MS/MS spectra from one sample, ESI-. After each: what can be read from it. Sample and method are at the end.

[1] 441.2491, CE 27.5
59.0138; 100 = C2H3O2- | 61.9884; 1 | 71.0138; 5 = C3H3O2- | 73.0294; 1 | 85.0294; 2 | 89.0244; 2 | 96.9599; 1 | 101.0244; 4 | 113.0244; 2 | 161.0458; 1
What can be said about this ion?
The ion is C23H37O8-.

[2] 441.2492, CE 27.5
71.0138; 26 = C3H3O2- | 96.9931; 21 = C4HO3- | 115.0036; 21 = C4H3O4- | 129.0194; 9 = C5H5O4- | 293.2120; 10 = C18H29O3- (C5H8O5 lost) | 309.2078; 8 = C18H29O4- (C5H8O4 lost) | 311.2225; 100 = C18H31O4- (C5H6O4 lost) | 312.2257; 8 | 321.2430; 7 | 409.2230; 27 = C22H33O7- (CH4O lost)
Which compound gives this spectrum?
C23H37O8-; most likely C23H38O8 as [M-H]-. No structure assigned.

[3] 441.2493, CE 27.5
59.0138; 23 = C2H3O2- | 71.0138; 30 = C3H3O2- | 96.9931; 25 = C4HO3- | 115.0038; 27 = C4H3O4- | 129.0194; 16 = C5H5O4- | 293.2123; 50 = C18H29O3- (C5H8O5 lost) | 311.2227; 100 = C18H31O4- (C5H6O4 lost) | 312.2257; 9 | 321.2437; 10 = C20H33O3- (C3H4O5 lost) | 409.2227; 36 = C22H33O7- (CH4O lost)
What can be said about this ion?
The ion is C23H37O8-.

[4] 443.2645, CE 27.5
59.0137; 100 = C2H3O2- | 61.9882; 2 | 91.0400; 1 | 96.9600; 22 | 99.9256; 2 | 109.0658; 3 | 197.1178; 3 | 207.1026; 4 | 291.1970; 5 = C18H27O3- (C5H12O5 lost) | 309.2061; 9
What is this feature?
The ion is C23H39O8-.

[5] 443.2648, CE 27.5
59.0138; 100 = C2H3O2- | 61.9884; 4 | 209.1183; 1 | 291.1978; 2 | 309.2075; 4
Identity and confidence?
Precursor ion composition C23H39O8-; no structure assigned.

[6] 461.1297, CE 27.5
59.0137; 4 | 81.0345; 5 = C5H5O- | 88.9880; 11 = C2HO4- | 123.0452; 31 = C7H7O2- | 125.0244; 8 = C6H5O3- | 167.0348; 100 = C8H7O4- | 168.0381; 3 | 191.0349; 19 = C10H7O4- | 209.0451; 5 = C10H9O5- | 461.1293; 44 = C19H25O13- (precursor)
Annotation?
C19H25O13-; most likely C19H26O13 as [M-H]-. No structure assigned. Class: Organooxygen compounds.

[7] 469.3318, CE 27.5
61.9881; 1 | 83.0502; 4 = C5H7O- | 97.0658; 1 = C6H9O- | 160.8423; 2 | 397.3104; 1 | 405.3165; 1 = C29H41O- (CH2O2 + H2O lost) | 439.3223; 2 = C29H43O3- (CH2O lost) | 451.3215; 8 = C30H43O3- (H2O lost) | 452.3236; 1 | 469.3318; 100 = C30H45O4- (precursor)
What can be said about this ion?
The ion is C30H45O4-.

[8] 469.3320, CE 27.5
51.9399; 1 | 94.0057; 1 | 164.0733; 1 | 311.2983; 1 | 405.6819; 1 | 423.3267; 5 = C29H43O2- (CH2O2 lost) | 425.3420; 81 = C29H45O2- (CO2 lost) | 426.3439; 7 | 469.3318; 100 = C30H45O4- (precursor)
Annotation?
The ion is C30H45O4-.

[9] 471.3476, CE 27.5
97.0646; 3 | 391.3014; 4 = C28H39O- (C2H8O3 lost) | 405.3165; 4 = C29H41O- (CH6O3 lost) | 407.3312; 10 | 441.3390; 1 | 451.3212; 13 | 452.3247; 1 | 453.3369; 50 = C30H45O3- (H2O lost) | 454.3407; 5 | 471.3476; 100 = C30H47O4- (precursor)
What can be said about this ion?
The ion is C30H47O4-. Class: Prenol lipids.

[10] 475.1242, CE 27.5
59.0138; 19 = C2H3O2- | 96.9600; 11 | 107.0502; 12 = C7H7O- | 133.0295; 13 = C8H5O2- | 161.0244; 41 = C9H5O3- | 185.0606; 11 = C12H9O2- | 227.0712; 100 = C14H11O3- | 231.0693; 12 | 239.0671; 10 | 431.1349; 14 = C22H23O9- (CO2 lost)
What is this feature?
C23H23O11-; most likely C23H24O11 as [M-H]-. No structure assigned.

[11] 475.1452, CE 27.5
59.0138; 7 = C2H3O2- | 71.0137; 5 = C3H3O2- | 89.0244; 4 = C3H5O3- | 101.0243; 3 | 123.0452; 4 | 133.0295; 29 = C8H5O2- | 135.0452; 18 = C8H7O2- | 161.0244; 100 = C9H5O3- | 179.0349; 16 = C9H7O4- | 475.1447; 87 = C20H27O13- (precursor)
Annotation?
The ion is C20H27O13-. Class: Fatty Acyls.

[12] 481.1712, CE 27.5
85.0294; 9 = C4H5O2- | 93.0345; 7 = C6H5O- | 173.0453; 14 = C7H9O5- | 187.0764; 6 = C12H11O2- | 191.0559; 100 = C7H11O6- | 192.0591; 3 | 202.0636; 6 | 231.1023; 8 = C14H15O3- | 275.0919; 5 | 449.1447; 11 = C22H25O10- (CH4O lost)
What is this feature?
C23H29O11-; most likely C23H30O11 as [M-H]-. No structure assigned. Class: Organooxygen compounds.

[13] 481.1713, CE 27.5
85.0295; 8 = C4H5O2- | 93.0345; 6 = C6H5O- | 127.0399; 2 | 173.0455; 4 | 187.0764; 3 | 191.0560; 100 = C7H11O6- | 192.0593; 2 | 202.0634; 2 | 231.1021; 2 | 449.1449; 7 = C22H25O10- (CH4O lost)
Best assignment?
C23H29O11-; most likely C23H30O11 as [M-H]-. No structure assigned. Class: Organooxygen compounds.

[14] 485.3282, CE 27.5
83.0503; 3 = C5H7O- | 256.2364; 2 | 257.2391; 2 | 391.2640; 2 = C27H35O2- (C3H10O3 lost) | 407.2949; 18 | 423.3265; 31 = C29H43O2- (CH2O3 lost) | 424.3297; 3 | 441.3369; 10 = C29H45O3- (CO2 lost) | 467.3147; 5 | 485.3271; 100 = C30H45O5- (precursor)
What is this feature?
The ion is C30H45O5-. Class: Prenol lipids.

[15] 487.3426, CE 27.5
71.0502; 2 = C4H7O- | 85.0294; 5 = C4H5O2- | 135.0450; 2 = C8H7O2- | 191.0195; 2 | 427.3217; 1 = C28H43O3- (C2H4O2 lost) | 457.3342; 5 = C29H45O4- (CH2O lost) | 467.3153; 2 | 469.3317; 12 = C30H45O4- (H2O lost) | 470.3347; 1 | 487.3429; 100 = C30H47O5- (precursor)
Identity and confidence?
The ion is C30H47O5-.

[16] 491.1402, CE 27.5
123.0452; 10 = C7H7O2- | 125.0244; 14 = C6H5O3- | 137.0608; 10 = C8H9O2- | 167.0348; 30 = C8H7O4- | 191.0352; 8 = C10H7O4- | 191.0560; 38 = C7H11O6- | 209.0453; 100 = C10H9O5- | 233.0455; 18 = C12H9O5- | 371.0978; 86 = C16H19O10- (C4H8O4 lost) | 491.1391; 8 = C20H27O14- (precursor)
Identity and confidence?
The ion is C20H27O14-. Class: Organooxygen compounds.

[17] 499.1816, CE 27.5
85.0295; 8 = C4H5O2- | 93.0346; 4 | 127.0401; 2 | 173.0455; 3 | 187.0401; 2 | 191.0560; 100 = C7H11O6- | 192.0594; 2 | 202.0634; 3 | 307.1184; 3 | 481.1715; 4
What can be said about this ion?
C23H31O12-; most likely C23H32O12 as [M-H]-. No structure assigned. Class: Organooxygen compounds.

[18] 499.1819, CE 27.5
59.0138; 27 = C2H3O2- | 71.0138; 25 = C3H3O2- | 75.0087; 13 = C2H3O3- | 85.0295; 27 = C4H5O2- | 87.0087; 9 = C3H3O3- | 113.0244; 38 = C5H5O3- | 249.0611; 9 | 267.0719; 100 = C9H15O9- | 455.1921; 32 = C22H31O10- (CO2 lost) | 499.1837; 21 = C23H31O12- (precursor)
What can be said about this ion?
C23H31O12-; most likely C23H32O12 as [M-H]-. No structure assigned.

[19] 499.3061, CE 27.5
59.0138; 4 = C2H3O2- | 61.9882; 3 | 83.0501; 4 = C5H7O- | 191.0561; 8 = C7H11O6- | 323.2379; 7 = C23H31O- (C7H12O5 lost) | 389.2853; 5 = C28H37O- (C2H6O5 lost) | 433.2744; 22 = C29H37O3- (CH6O3 lost) | 451.2848; 2 = C29H39O4- (CH4O2 lost) | 481.2954; 9 = C30H41O5- (H2O lost) | 499.3064; 100 = C30H43O6- (precursor)
What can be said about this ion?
The ion is C30H43O6-.

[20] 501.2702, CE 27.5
59.0138; 100 = C2H3O2- | 71.0138; 3 | 85.0294; 3 | 96.9600; 2 | 101.0242; 1 | 113.0246; 2 | 191.0564; 2 | 267.0712; 1 | 457.2055; 2 | 501.2744; 1 = C25H41O10- (precursor)
Identity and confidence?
Precursor ion composition C25H41O10-; no structure assigned.

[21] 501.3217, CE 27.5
151.0766; 2 = C9H11O2- | 205.1233; 2 = C13H17O2- | 393.2814; 2 = C27H37O2- (C3H8O4 lost) | 407.2957; 4 = C28H39O2- (C2H6O4 lost) | 409.3108; 15 = C28H41O2- (C2H4O4 lost) | 425.3049; 4 | 441.3015; 2 = C28H41O4- (C2H4O2 lost) | 453.3004; 2 = C29H41O4- (CH4O2 lost) | 471.3109; 12 | 501.3218; 100 = C30H45O6- (precursor)
Best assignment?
The ion is C30H45O6-.

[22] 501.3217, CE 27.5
57.0344; 2 = C3H5O- | 69.0345; 2 = C4H5O- | 69.9333; 2 | 81.0346; 2 = C5H5O- | 109.0659; 3 = C7H9O- | 409.3109; 13 = C28H41O2- (C2H4O4 lost) | 421.3109; 11 = C29H41O2- (CH4O4 lost) | 439.3206; 2 | 457.3313; 5 | 501.3218; 100 = C30H45O6- (precursor)
What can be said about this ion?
The ion is C30H45O6-.

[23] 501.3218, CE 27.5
59.0138; 1 = C2H3O2- | 83.0502; 5 = C5H7O- | 387.2686; 1 | 401.2851; 1 = C29H37O- (CH8O5 lost) | 405.2801; 1 = C28H37O2- (C2H8O4 lost) | 433.2751; 3 = C29H37O3- (CH8O3 lost) | 465.3019; 3 = C30H41O4- (2 H2O lost) | 483.3114; 13 = C30H43O5- (H2O lost) | 484.3163; 1 | 501.3220; 100 = C30H45O6- (precursor)
What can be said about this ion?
The ion is C30H45O6-.

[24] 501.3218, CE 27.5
59.0137; 1 | 61.9883; 3 | 216.1647; 1 | 251.7351; 1 | 383.3734; 1 | 423.2914; 1 | 439.3213; 38 = C29H43O3- (CH2O3 lost) | 440.3240; 3 | 457.3323; 8 = C29H45O4- (CO2 lost) | 501.3217; 100 = C30H45O6- (precursor)
What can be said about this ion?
The ion is C30H45O6-.

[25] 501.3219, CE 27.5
59.0138; 18 = C2H3O2- | 83.0502; 5 = C5H7O- | 323.2381; 2 = C23H31O- (C7H14O5 lost) | 389.2846; 2 = C28H37O- (C2H8O5 lost) | 429.2996; 1 | 433.2733; 4 | 435.2932; 1 | 483.3110; 17 = C30H43O5- (H2O lost) | 484.3148; 2 | 501.3219; 100 = C30H45O6- (precursor)
Identity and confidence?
The ion is C30H45O6-.

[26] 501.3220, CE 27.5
391.3003; 34 = C28H39O- (C2H6O5 lost) | 392.3034; 3 | 407.2933; 2 | 409.3095; 1 | 435.2898; 15 | 453.3003; 4 | 455.3157; 1 | 471.3097; 3 | 483.3116; 4 = C30H43O5- (H2O lost) | 501.3218; 100 = C30H45O6- (precursor)
Best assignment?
The ion is C30H45O6-.

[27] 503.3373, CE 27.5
59.0137; 2 = C2H3O2- | 71.0501; 1 = C4H7O- | 85.0295; 1 = C4H5O2- | 191.0559; 4 = C7H11O6- | 253.1805; 2 = C15H25O3- | 435.2896; 2 | 437.3059; 1 = C29H41O3- (CH6O3 lost) | 443.3167; 1 = C28H43O4- (C2H4O2 lost) | 485.3268; 11 = C30H45O5- (H2O lost) | 503.3372; 100 = C30H47O6- (precursor)
What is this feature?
Formula only (level 4): ion C30H47O6-; adduct uncertain.

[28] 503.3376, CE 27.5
71.0502; 1 = C4H7O- | 407.2960; 1 = C28H39O2- (C2H8O4 lost) | 419.2977; 1 = C29H39O2- (CH8O4 lost) | 433.2747; 1 = C29H37O3- (CH10O3 lost) | 435.2900; 1 = C29H39O3- (CH8O3 lost) | 443.3157; 1 | 467.3185; 1 = C30H43O4- (2 H2O lost) | 485.3268; 11 = C30H45O5- (H2O lost) | 486.3313; 1 | 503.3372; 100 = C30H47O6- (precursor)
What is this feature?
The ion is C30H47O6-. Class: Prenol lipids.

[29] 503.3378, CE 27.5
59.0138; 25 = C2H3O2- | 71.0138; 2 = C3H3O2- | 191.0557; 2 = C7H11O6- | 389.2837; 2 | 391.3014; 5 = C28H39O- (C2H8O5 lost) | 407.2958; 2 = C28H39O2- (C2H8O4 lost) | 435.2892; 3 | 457.3326; 3 = C29H45O4- (CH2O2 lost) | 473.3256; 3 | 503.3372; 100 = C30H47O6- (precursor)
What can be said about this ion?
The ion is C30H47O6-.

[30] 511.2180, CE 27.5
59.0138; 5 = C2H3O2- | 71.0137; 4 = C3H3O2- | 133.0295; 33 = C8H5O2- | 135.0452; 9 = C8H7O2- | 161.0243; 100 = C9H5O3- | 162.0276; 3 | 179.0349; 5 = C9H7O4- | 191.0559; 3 | 239.0668; 3 | 511.2180; 74 = C25H35O11- (precursor)
Best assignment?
C25H35O11-; most likely C25H36O11 as [M-H]-. No structure assigned.

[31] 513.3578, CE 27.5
59.0137; 3 = C2H3O2- | 93.0344; 1 = C6H5O- | 152.9952; 1 | 453.3380; 3 = C30H45O3- (C2H4O2 lost) | 513.3580; 100 = C32H49O5- (precursor)
What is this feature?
The ion is C32H49O5-.

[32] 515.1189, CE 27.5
93.0345; 17 = C6H5O- | 135.0452; 74 = C8H7O2- (*C=Cc1ccc(O)c(O)c1) | 155.0350; 14 = C7H7O4- | 161.0244; 28 = C9H5O3- (*C(=O)C=Cc1ccc(O)c(O)c1) | 173.0453; 100 = C7H9O5- | 179.0349; 96 = C9H7O4- caffeate | 191.0560; 69 = C7H11O6- quinate | 335.0771; 12 = C16H15O8- (C9H8O4 lost) | 353.0873; 94 = C16H17O9- (C9H6O3 lost) | 515.1190; 44 = C25H23O12- (precursor)
What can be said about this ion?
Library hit: 3,4-di-O-caffeoylquinic acid; C25H24O12; [M-H]-; c1(C=CC(=O)OC2CC(O)(C(=O)O)CC(O)C2OC(=O)C=Cc2ccc(O)c(O)c2)ccc(O)c(O)c1. Belongs to Organic oxygen compounds > Organooxygen compounds.

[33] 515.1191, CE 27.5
85.0294; 7 = C4H5O2- | 93.0345; 17 = C6H5O- | 134.0373; 5 | 135.0452; 80 = C8H7O2- | 161.0245; 8 = C9H5O3- | 173.0454; 75 = C7H9O5- | 179.0348; 81 = C9H7O4- | 191.0560; 100 = C7H11O6- | 353.0874; 94 = C16H17O9- (C9H6O3 lost) | 354.0900; 5
Best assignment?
[M-H]- of 3,4-di-O-caffeoylquinic acid (C25H24O12); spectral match. O=C(C=Cc1ccc(O)c(O)c1)OC1CC(O)(C(=O)O)CC(O)C1OC(=O)C=Cc1ccc(O)c(O)c1 Could also be Isochlorogenic acid A (O=C(C=Cc1ccc(O)c(O)c1)OC1CC(O)(C(=O)O)CC(OC(=O)C=Cc2ccc(O)c(O)c2)C1O). Compound class: Organooxygen compounds.

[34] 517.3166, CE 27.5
437.3051; 4 | 455.3162; 24 = C29H43O4- (CH2O3 lost) | 456.3200; 2 | 469.2954; 100 = C29H41O5- (CH4O2 lost) | 470.2988; 8 | 517.3166; 80 = C30H45O7- (precursor)
What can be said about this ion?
C30H45O7-; most likely C30H46O7 as [M-H]-. No structure assigned.

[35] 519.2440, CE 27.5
59.0138; 30 = C2H3O2- | 71.0138; 25 = C3H3O2- | 73.0294; 9 = C3H5O2- | 85.0295; 7 = C4H5O2- | 89.0244; 21 = C3H5O3- | 99.0088; 8 = C4H3O3- | 101.0244; 20 = C4H5O3- | 225.1495; 9 = C13H21O3- | 387.2021; 19 = C19H31O8- (C5H8O4 lost) | 519.2440; 100 = C24H39O12- (precursor)
Annotation?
C24H39O12-; most likely C24H40O12 as [M-H]-. No structure assigned.

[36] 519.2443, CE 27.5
59.0137; 49 = C2H3O2- | 71.0138; 25 = C3H3O2- | 89.0244; 21 = C3H5O3- | 101.0242; 16 = C4H5O3- | 191.0559; 30 = C7H11O6- | 195.1387; 11 = C12H19O2- | 205.1234; 10 = C13H17O2- | 223.1337; 100 = C13H19O3- | 253.0926; 16 = C9H17O8- | 459.2234; 42 = C22H35O10- (C2H4O2 lost)
What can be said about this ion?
The ion is C24H39O12-.

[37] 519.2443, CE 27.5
59.0137; 40 = C2H3O2- | 71.0138; 42 = C3H3O2- | 73.0294; 14 = C3H5O2- | 89.0244; 39 = C3H5O3- | 99.0087; 14 = C4H3O3- | 101.0244; 27 = C4H5O3- | 113.0244; 11 = C5H5O3- | 149.0454; 12 = C5H9O5- | 387.2020; 22 = C19H31O8- (C5H8O4 lost) | 519.2438; 100 = C24H39O12- (precursor)
What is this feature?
The ion is C24H39O12-.

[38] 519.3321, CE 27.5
59.0138; 22 = C2H3O2- | 61.9883; 2 | 71.0137; 2 = C3H3O2- | 73.0294; 3 = C3H5O2- | 191.0560; 3 = C7H11O6- | 389.2850; 3 = C28H37O- (C2H10O6 lost) | 407.2953; 5 = C28H39O2- (C2H8O5 lost) | 423.2917; 2 = C28H39O3- (C2H8O4 lost) | 501.3226; 5 = C30H45O6- (H2O lost) | 519.3322; 100 = C30H47O7- (precursor)
What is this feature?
The ion is C30H47O7-.

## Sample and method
Study organism: Coffea arabica
Instrument: Q Exactive
Data set: Reference metabolome of Coffea arabica, several tissues, redundant spectra removed
